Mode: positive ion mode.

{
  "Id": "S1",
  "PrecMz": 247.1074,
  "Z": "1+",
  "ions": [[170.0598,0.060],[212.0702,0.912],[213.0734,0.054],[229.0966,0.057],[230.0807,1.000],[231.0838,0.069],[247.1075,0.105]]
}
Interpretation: Ion formula C13H15N2O3+; adduct and structure open. (p = 1.00). It comes off at 179 s.
Fragment ions: 170.0598: C11H8NO+ (loss of C2H7NO2) | 212.0702: C13H10NO2+ (loss of H2O + NH3) | 229.0966: C13H13N2O2+ (loss of H2O) | 230.0807: C13H12NO3+ (loss of NH3) | 247.1075: C13H15N2O3+ (precursor)

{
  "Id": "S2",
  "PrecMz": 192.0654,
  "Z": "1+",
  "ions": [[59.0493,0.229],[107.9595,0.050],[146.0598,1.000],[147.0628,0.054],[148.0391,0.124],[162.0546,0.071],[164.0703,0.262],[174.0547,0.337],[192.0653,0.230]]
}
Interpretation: Ion C10H10NO3+, likely [M+H]+ of C10H9NO3; structure open. (p = 0.85). It comes off at 181 s.
Fragment ions: 146.0598: C9H8NO+ (loss of CH2O2) | 148.0391: C8H6NO2+ (loss of C2H4O) | 162.0546: C9H8NO2+ (loss of CH2O) | 164.0703: C9H10NO2+ (loss of CO) | 174.0547: C10H8NO2+ (loss of H2O) | 192.0653: C10H10NO3+ (precursor)

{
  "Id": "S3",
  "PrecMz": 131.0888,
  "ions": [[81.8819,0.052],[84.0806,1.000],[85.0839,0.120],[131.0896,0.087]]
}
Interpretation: Unknown. It comes off at 185 s.

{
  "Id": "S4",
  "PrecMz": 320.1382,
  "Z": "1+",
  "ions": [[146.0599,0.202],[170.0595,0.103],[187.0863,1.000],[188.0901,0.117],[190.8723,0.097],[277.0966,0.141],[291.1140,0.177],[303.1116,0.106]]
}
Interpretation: Tentative composition C19H18N3O2+. (p = 0.59). It comes off at 189 s.
Fragment ions: 146.0599: C9H8NO+ | 170.0595: C11H8NO+ | 187.0863: C11H11N2O+ | 277.0966: C17H13N2O2+ (loss of C2H5N) | 303.1116: C19H15N2O2+ (loss of NH3)

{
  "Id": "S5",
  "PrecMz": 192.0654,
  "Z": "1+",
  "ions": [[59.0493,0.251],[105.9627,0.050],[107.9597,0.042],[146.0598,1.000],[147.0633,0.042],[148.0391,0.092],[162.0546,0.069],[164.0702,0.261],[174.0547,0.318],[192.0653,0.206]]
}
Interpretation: Ion C10H10NO3+, likely [M+H]+ of C10H9NO3; structure open. (p = 0.85). It comes off at 192 s.
Fragment ions: 146.0598: C9H8NO+ (loss of CH2O2) | 148.0391: C8H6NO2+ (loss of C2H4O) | 162.0546: C9H8NO2+ (loss of CH2O) | 164.0702: C9H10NO2+ (loss of CO) | 174.0547: C10H8NO2+ (loss of H2O) | 192.0653: C10H10NO3+ (precursor)

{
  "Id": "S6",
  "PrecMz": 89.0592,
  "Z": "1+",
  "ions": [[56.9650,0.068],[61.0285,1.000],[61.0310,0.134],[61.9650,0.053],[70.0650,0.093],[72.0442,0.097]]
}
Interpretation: Ion formula C4H9O2+; adduct and structure open. May be an in-source fragment. (p = 0.98). It comes off at 192 s.
Fragment ions: 61.0285: C2H5O2+ (loss of C2H4)

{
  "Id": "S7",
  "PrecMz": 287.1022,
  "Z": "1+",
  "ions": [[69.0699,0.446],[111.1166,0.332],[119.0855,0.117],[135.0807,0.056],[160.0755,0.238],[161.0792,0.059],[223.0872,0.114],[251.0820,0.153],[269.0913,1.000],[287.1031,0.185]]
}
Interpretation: Ion C15H15N2O4+, likely [M+H]+ of C15H14N2O4; structure open. (p = 0.80). It comes off at 194 s.
Fragment ions: 69.0699: C5H9+ | 119.0855: C9H11+ | 135.0807: C9H11O+ | 160.0755: C10H10NO+ | 223.0872: C14H11N2O+ (loss of CH2O2 + H2O) | 251.0820: C15H11N2O2+ (loss of 2 H2O) | 269.0913: C15H13N2O3+ (loss of H2O) | 287.1031: C15H15N2O4+ (precursor)
Candidates for C15H14N2O4 [M+H]+, with the chance of each: Nc1ccc(Cc2ccc(N)c(C(=O)O)c2)cc1C(=O)O (0.29) | Griseoluteic acid, COc1ccc(CO)c2c1Nc1c(cccc1C(=O)O)N2 (0.07) | not listed (0.64)

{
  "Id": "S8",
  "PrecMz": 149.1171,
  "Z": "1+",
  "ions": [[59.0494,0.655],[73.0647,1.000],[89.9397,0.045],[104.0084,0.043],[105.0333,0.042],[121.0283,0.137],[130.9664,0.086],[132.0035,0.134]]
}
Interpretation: Ion C7H17O3+, likely [M+H]+ of C7H16O3; structure open. (p = 0.97). It comes off at 195 s.
Fragment ions: 59.0494: C3H7O+ (loss of C4H10O2) | 73.0647: C4H9O+ (loss of C3H8O2)

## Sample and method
Organisms in the study include: Aspergillaceae sp., Meruliaceae sp.
Mass spectrometer: Q Exactive Plus
Preparation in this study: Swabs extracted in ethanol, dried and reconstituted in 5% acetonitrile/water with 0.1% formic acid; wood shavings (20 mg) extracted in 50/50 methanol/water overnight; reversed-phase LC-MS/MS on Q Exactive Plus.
Material: unwetted wood shavings
Extract: 50/50 methanol/water
Study: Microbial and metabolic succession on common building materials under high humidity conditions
